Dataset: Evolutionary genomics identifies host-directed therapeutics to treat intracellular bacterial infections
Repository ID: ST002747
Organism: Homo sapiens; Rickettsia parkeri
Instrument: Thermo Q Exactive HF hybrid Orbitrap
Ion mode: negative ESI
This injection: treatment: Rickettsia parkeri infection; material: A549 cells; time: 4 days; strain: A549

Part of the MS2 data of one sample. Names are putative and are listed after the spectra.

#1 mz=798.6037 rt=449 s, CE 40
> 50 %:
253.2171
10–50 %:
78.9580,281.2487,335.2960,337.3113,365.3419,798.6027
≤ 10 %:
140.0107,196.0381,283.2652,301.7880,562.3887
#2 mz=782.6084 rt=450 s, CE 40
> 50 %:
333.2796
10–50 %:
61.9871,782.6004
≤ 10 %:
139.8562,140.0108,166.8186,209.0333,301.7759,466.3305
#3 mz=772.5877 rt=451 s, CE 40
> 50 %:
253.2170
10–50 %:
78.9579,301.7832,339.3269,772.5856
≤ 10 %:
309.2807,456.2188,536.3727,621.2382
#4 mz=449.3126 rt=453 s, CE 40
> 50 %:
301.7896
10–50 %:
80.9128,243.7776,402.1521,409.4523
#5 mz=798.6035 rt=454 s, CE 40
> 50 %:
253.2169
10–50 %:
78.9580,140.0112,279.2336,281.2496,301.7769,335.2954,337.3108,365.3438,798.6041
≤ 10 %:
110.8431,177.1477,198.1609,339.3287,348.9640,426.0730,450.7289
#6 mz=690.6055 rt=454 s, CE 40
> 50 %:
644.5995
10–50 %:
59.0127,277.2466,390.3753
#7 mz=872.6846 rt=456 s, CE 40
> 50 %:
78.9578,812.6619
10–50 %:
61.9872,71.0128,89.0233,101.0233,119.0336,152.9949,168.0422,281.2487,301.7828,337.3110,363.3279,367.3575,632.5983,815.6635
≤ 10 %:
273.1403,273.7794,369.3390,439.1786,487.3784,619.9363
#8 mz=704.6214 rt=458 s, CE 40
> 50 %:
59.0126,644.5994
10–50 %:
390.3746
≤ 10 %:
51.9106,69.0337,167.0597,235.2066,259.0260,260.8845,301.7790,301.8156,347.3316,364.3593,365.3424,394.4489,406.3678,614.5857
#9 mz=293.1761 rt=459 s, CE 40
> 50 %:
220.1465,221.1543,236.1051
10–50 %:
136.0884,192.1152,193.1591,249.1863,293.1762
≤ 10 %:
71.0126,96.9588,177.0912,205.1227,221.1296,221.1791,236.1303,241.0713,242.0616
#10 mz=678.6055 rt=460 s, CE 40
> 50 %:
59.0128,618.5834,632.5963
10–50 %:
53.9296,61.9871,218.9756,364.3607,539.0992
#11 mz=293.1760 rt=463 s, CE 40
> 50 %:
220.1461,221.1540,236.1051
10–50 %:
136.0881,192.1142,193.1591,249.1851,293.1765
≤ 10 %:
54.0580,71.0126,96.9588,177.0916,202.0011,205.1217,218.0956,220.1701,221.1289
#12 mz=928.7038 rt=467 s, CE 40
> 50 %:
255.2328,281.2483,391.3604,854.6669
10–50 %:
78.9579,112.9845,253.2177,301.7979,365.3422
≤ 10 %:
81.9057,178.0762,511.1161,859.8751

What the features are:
1 (798.6037): phosphatidylethanolamine; PE 40:2; C45H86NO8P; [M-H]-.
Peak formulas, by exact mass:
- 78.9580: O3P-
- 140.0107: C2H7NO4P-
- 253.2171: C16H29O2-
- 281.2487: C18H33O2-
- 335.2960: C22H39O2-
- 337.3113: C22H41O2-
- 365.3419: C24H45O2-
- 798.6027: precursor
2 (782.6084): Composition C45H85NO7P-; not identified further. Likely class: Glycerophospholipids. Confidence 1.00.
Peak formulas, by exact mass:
- 140.0108: C2H7NO4P-
- 333.2796: C22H37O2-
- 466.3305: C23H49NO6P-
- 782.6004: precursor
3 (772.5877): C43H83NO8P-; most likely C43H84NO8P as [M-H]-. No structure assigned. Likely class: Glycerophospholipids. Confidence 0.98.
Peak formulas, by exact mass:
- 253.2170: C16H29O2-
- 339.3269: C22H43O2-
- 536.3727: C27H55NO7P-
- 772.5856: precursor
4 (449.3126): Unknown.
5 (798.6035): Head-group and chain ions give phosphatidylethanolamine: PE 16:1_24:1, C45H86NO8P, [M-H]-.
Peak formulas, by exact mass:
- 78.9580: O3P-
- 140.0112: C2H7NO4P-
- 253.2169: C16H29O2-
- 335.2954: C22H39O2-
- 337.3108: C22H41O2-
- 798.6041: precursor
6 (690.6055): Composition C43H80NO5-; not identified further.
Peak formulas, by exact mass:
- 644.5995: C42H78NO3- (CH2O2 lost)
7 (872.6846): Composition C49H94NO11-; not identified further.
Peak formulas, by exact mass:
- 71.0128: C3H3O2-
- 89.0233: C3H5O3-
- 101.0233: C4H5O3-
- 168.0422: C8H8O4-•
- 281.2487: C18H33O2-
- 337.3110: C22H41O2-
- 367.3575: C24H47O2-
- 632.5983: C41H78NO3-
- 812.6619: C47H90NO9- (C2H4O2 lost)
8 (704.6214): Composition C44H82NO5-; not identified further. Likely class: Sphingolipids.
Peak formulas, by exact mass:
- 69.0337: C4H5O-
- 347.3316: C24H43O-
- 390.3746: C26H48NO-
- 614.5857: C41H76NO2- (C3H6O3 lost)
- 644.5994: C42H78NO3- (C2H4O2 lost)
9 (293.1761): Level 4: C17H25O4-.
Peak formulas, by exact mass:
- 136.0884: C9H12O-•
- 177.0912: C11H13O2- (C6H12O2 lost)
- 192.1152: C12H16O2-•
- 193.1591: C13H21O- (C4H4O3 lost)
- 205.1227: C13H17O2- (C4H8O2 lost)
- 220.1465: C14H20O2-•
- 221.1543: C14H21O2- (C3H4O2 lost)
- 236.1051: C13H16O4-•
- 249.1863: C16H25O2- (CO2 lost)
- 293.1762: precursor
10 (678.6055): Composition C42H80NO5-; not identified further. Confidence 0.98.
Peak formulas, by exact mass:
- 59.0128: C2H3O2-
- 618.5834: C40H76NO3- (C2H4O2 lost)
- 632.5963: C41H78NO3- (CH2O2 lost)
11 (293.1760): Formula only (level 4): ion C17H25O4-; adduct uncertain.
Peak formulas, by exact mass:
- 136.0881: C9H12O-•
- 177.0916: C11H13O2- (C6H12O2 lost)
- 193.1591: C13H21O- (C4H4O3 lost)
- 220.1461: C14H20O2-•
- 221.1540: C14H21O2- (C3H4O2 lost)
- 236.1051: C13H16O4-•
- 249.1851: C16H25O2- (CO2 lost)
- 293.1765: precursor
12 (928.7038): Head-group and chain ions give phosphatidylcholine: PC 18:1_24:1, C50H96NO8P, [M+CH3COO]-. Double-bond positions are not determined.
Peak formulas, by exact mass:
- 78.9579: O3P-
- 253.2177: C16H29O2-
- 255.2328: C16H31O2-
- 281.2483: C18H33O2-
- 365.3422: C24H45O2-
